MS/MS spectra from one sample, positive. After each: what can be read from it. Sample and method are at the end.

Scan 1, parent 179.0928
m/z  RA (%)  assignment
68.0502  5  C4H6N+ (C4H5N3O lost)
95.0604  28  C5H7N2+ (C3H4N2O lost)
110.0728  4
137.0824  100  C6H9N4+ (C2H2O lost)
138.0869  8
179.0930  12  C8H11N4O+ precursor
Annotation: Likely formula C8H10N4O ([M+H]+, ion C8H11N4O+). Confidence 0.91. Elutes at 0.1 min.

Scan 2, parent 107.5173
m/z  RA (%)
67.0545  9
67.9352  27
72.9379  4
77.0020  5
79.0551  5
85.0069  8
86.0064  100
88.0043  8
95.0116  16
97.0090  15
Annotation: Unassigned. Elutes at 0.2 min.

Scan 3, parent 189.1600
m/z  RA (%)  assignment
60.0812  45  C3H10N+ protonated trimethylamine
84.0809  100  C5H10N+ (C4H11NO2 lost)
85.0841  7
122.9246  26
130.0865  99  C6H12NO2+ (C3H9N lost)
131.0899  7
166.0016  4
184.0126  20
185.0137  4
186.0096  4
189.1599  53  C9H21N2O2+ precursor
Annotation: Level 2: Nepsilon,nepsilon,nepsilon-trimethyllysine | C9H20N2O2 | [M+H]+ | C[N+](C)(C)CCCCC(N)C(=O)[O-]. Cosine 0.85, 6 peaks. Elutes at 0.3 min.

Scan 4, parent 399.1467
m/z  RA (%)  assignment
56.0500  8  C3H6N+
74.0603  5  C3H8NO+
97.0284  62  C5H5O2+
102.0550  44  C4H8NO2+
132.0770  14
136.0620  76  C5H6N5+ protonated adenine
137.0461  9
145.0320  4  C6H9O2S+
148.0040  17
149.9995  4
169.9859  8
250.0932  100  C10H12N5O3+ (piece *CC1OC(n2cnc3c(N)ncnc32)C(O)C1O)
251.0961  15
298.0960  14
Annotation: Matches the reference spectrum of S-adenosyl-L-methionine. Formula C15H22N6O5S, ion [M+H]+, structure C[S+](CCC(N)C(=O)[O-])CC1OC(n2cnc3c(N)ncnc32)C(O)C1O. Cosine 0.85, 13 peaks. Elutes at 0.4 min.

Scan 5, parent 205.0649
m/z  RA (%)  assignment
56.0499  4  C3H6N+ (C4H7NO3S lost)
60.0812  5  C3H10N+ (C4H3NO3S lost)
76.0218  7  C2H6NS+ (C5H7NO3 lost)
80.0497  4  C5H6N+ (C2H7NO3S lost)
84.0445  17  C4H6NO+ (C3H7NO2S lost)
85.0107  28  C4H5S+ (C3H8N2O3 lost)
85.0285  41  C4H5O2+ (C3H8N2OS lost)
86.0965  5  C5H12N+ (C2HNO3S lost)
86.9900  4  C3H3OS+ (C4H10N2O2 lost)
100.0757  6  C5H10NO+ (C2H3NO2S lost)
102.0372  100  C4H8NS+ (C3H5NO3 lost)
102.0550  65  C4H8NO2+ (C3H5NOS lost)
103.0409  5
114.0373  7  C5H8NS+ (C2H5NO3 lost)
116.0166  13  C4H6NOS+ (C3H7NO2 lost)
120.0809  4
122.0271  5  C3H8NO2S+ (C4H5NO lost)
142.0323  62  C6H8NOS+ (CH5NO2 lost)
145.0496  5
146.0813  6  C6H12NO3+ (CHNS lost)
146.9819  18
158.1175  5
160.0425  7  C6H10NO2S+ (CH3NO lost)
162.0219  5  C5H8NO3S+ (C2H5N lost)
188.0378  20  C7H10NO3S+ (NH3 lost)
189.0220  10
205.0643  25  C7H13N2O3S+ precursor
Annotation: Composition C7H13N2O3S+; not identified further. Likely class: Carboxylic acids and derivatives. Confidence 0.99. Elutes at 0.5 min.
Structure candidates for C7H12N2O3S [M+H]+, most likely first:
8% 2-[(2-methyl-1,3-thiazolidine-4-carbonyl)amino]acetic acid, CC1NC(C(=O)NCC(=O)O)CS1
4% C=CSCC(N)C(=O)NCC(=O)O (in silico)
88% not listed

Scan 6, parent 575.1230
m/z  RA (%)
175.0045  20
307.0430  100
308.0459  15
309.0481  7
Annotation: No confident match or formula. Elutes at 0.5 min.

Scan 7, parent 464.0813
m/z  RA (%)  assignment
97.0285  5  C5H5O2+
136.0620  9  C5H6N5+ protonated adenine
162.0773  10
192.0518  6
206.0675  7
234.0620  7
252.0725  100
253.0755  13
Annotation: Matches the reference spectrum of 2-[[9-[(2S,3S,4R,5R)-3,4-dihydroxy-5-(phosphonooxymethyl)oxolan-2-yl]purin-6-yl]amino]butanedioic acid. Formula C14H18N5O11P, ion [M+H]+, structure O=C(O)CC(Nc1ncnc2c1ncn2C1OC(COP(=O)(O)O)C(O)C1O)C(=O)O. Elutes at 0.5 min.

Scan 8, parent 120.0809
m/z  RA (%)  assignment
56.0500  6  C3H6N+ (C5H4 lost)
74.0603  13
91.0542  2  C7H7+ (CH3N lost)
93.0699  7  C7H9+ (HCN lost)
95.0490  1
102.0550  3
103.0542  21  C8H7+ (NH3 lost)
104.0575  2
113.9638  1
120.0809  100  C8H10N+ precursor
Annotation: Composition C8H10N+; not identified further. Confidence 1.00. Elutes at 0.5 min.

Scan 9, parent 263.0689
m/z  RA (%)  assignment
76.0217  4  C2H6NS+ (C7H9NO5 lost)
80.0496  6  C5H6N+ (C4H9NO5S lost)
84.0445  7  C4H6NO+ (C5H9NO4S lost)
85.0285  31  C4H5O2+ (C5H10N2O3S lost)
102.0550  5  C4H8NO2+ (C5H7NO3S lost)
114.0372  10  C5H8NS+ (C4H7NO5 lost)
116.0165  5  C4H6NOS+ (C5H9NO4 lost)
122.0714  5
142.0323  100  C6H8NOS+ (C3H7NO4 lost)
143.0361  8
160.0426  14  C6H10NO2S+ (C3H5NO3 lost)
162.0219  4  C5H8NO3S+ (C4H7NO2 lost)
170.0270  33  C7H8NO2S+ (C2H7NO3 lost)
199.0540  7  C8H11N2O2S+ (CH2O2 + H2O lost)
227.0484  5  C9H11N2O3S+ (2 H2O lost)
245.0587  12  C9H13N2O4S+ (H2O lost)
263.0691  17  C9H15N2O5S+ precursor
Annotation: Composition C9H15N2O5S+; not identified further. Confidence 0.99. Elutes at 0.5 min.
Structure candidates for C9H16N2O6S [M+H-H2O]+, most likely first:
16% O=C(O)CCC(O)NC(CS)C(=O)NCC(=O)O (in silico)
84% not listed

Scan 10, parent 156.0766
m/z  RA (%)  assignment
95.0604  7  C5H7N2+ (CH3NO2 lost)
97.0076  15
106.9920  14
110.0714  100  C5H8N3+ histidine immonium
111.0746  7
125.0027  41
156.0763  19  C6H10N3O2+ precursor
Annotation: histidine, NC(Cc1c[nH]cn1)C(=O)O; C6H9N3O2, [M+H]+. No standard was run. Confidence 0.94. Elutes at 0.6 min.
Structure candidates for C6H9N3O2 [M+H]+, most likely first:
94% histidine, NC(Cc1c[nH]cn1)C(=O)O
6% not listed

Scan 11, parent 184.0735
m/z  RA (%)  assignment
60.0812  11  C3H10N+ protonated trimethylamine
86.0965  49  C5H12N+ (H3PO4 lost)
87.0997  3
113.9638  3
124.9999  33  C2H6O4P+ (C3H9N lost)
184.0735  100  C5H15NO4P+ precursor
Annotation: [M]+, C5H15NO4P, C[N+](C)(C)CCOP(=O)(O)O, Phosphocholine [level 2]. Elutes at 0.6 min.

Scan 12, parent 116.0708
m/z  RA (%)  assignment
70.0654  100  C4H8N+ (CH2O2 lost)
71.0687  5
72.0810  19  C4H10N+ (CO2 lost)
74.0239  17  C2H4NO2+ (C3H6 lost)
116.0707  32  C5H10NO2+ precursor
Annotation: Composition C5H10NO2+; not identified further. Likely class: Carboxylic acids and derivatives. Possibly formed in the source. Confidence 1.00. Elutes at 0.6 min.

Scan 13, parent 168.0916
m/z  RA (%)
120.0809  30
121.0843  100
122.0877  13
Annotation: Unassigned. Elutes at 0.6 min.

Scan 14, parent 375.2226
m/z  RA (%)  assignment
60.0449  15  C2H6NO+
70.0657  5  C4H8N+
72.0811  84  C4H10N+
73.0848  5
84.0817  8  C5H10N+
86.0965  95  C5H12N+
87.1002  5
126.0221  21
129.1040  7
145.0627  7
163.0712  40  C5H11N2O4+
185.1650  100  C10H21N2O+ (C6H10N2O5 lost)
186.1683  12
201.1236  9  C9H17N2O3+ (C7H14N2O3 lost)
213.1599  39  C11H21N2O2+ (C5H10N2O4 lost)
214.1666  6
258.1481  7
357.2189  6
Annotation: Likely formula C16H30N4O6 ([M+H]+, ion C16H31N4O6+). Confidence 0.97. Elutes at 0.7 min.

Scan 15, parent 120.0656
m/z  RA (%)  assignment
56.0500  47  C3H6N+ (CH2O2 + H2O lost)
56.9652  5
73.0844  5
74.0603  100  C3H8NO+ (CH2O2 lost)
75.0637  4
102.0550  29  C4H8NO2+ (H2O lost)
102.0914  6
103.0537  5
113.9638  8
120.0661  8  C4H10NO3+ precursor
Annotation: Likely formula C4H9NO3 ([M+H]+, ion C4H10NO3+). Confidence 0.98. Elutes at 0.7 min.
Structure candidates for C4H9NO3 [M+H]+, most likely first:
16% threonine, CC(O)C(N)C(=O)O
84% not listed

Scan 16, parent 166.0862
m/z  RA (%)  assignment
84.9598  14
120.0809  100  C8H10N+ (CH2O2 lost)
121.0843  10
Annotation: Composition C9H12NO2+; not identified further. Confidence 1.00. Elutes at 0.8 min.

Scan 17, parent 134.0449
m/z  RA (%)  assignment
74.0239  100  C2H4NO2+ (C2H4O2 lost)
88.0216  12
88.0393  75  C3H6NO2+ (CH2O2 lost)
102.0914  9
116.0343  11  C4H6NO3+ (H2O lost)
134.0448  6  C4H8NO4+ precursor
Annotation: Composition C4H8NO4+; not identified further. Likely class: Carboxylic acids and derivatives. Confidence 1.00. Elutes at 0.9 min.

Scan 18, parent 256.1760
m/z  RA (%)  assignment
57.0705  5  C4H9+ (C6H17NO6 lost)
70.0659  5
84.0818  4
84.9603  7
86.0969  10
89.0598  100  C4H9O2+ (C6H17NO4 lost)
104.1070  82
107.0713  4  C4H11O3+ (C6H15NO3 lost)
112.0518  17
123.0794  4  C8H11O+ (C2H15NO5 lost)
129.0926  4
133.0862  46  C6H13O3+ (C4H13NO3 lost)
166.8658  4
176.9407  5
210.0791  7
234.9553  17
239.1525  51
240.1520  5
Annotation: Composition C10H26NO6+; not identified further. Confidence 1.00. Elutes at 1.1 min.

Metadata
Organism: Mus musculus
MS platform: Q-Exactive
Preparation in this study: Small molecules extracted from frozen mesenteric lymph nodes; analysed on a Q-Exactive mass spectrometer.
Sample: material: mesenteric lymph node; medium: high-fat diet; genotype: LDLR knockout; time: 6 weeks; treatment: IHH exposure in chamber; latitude and longitude as deposited: 32.84 N, 117.26 W
Title: Mouse Mesenteric Lymph Node Metabolites
Repository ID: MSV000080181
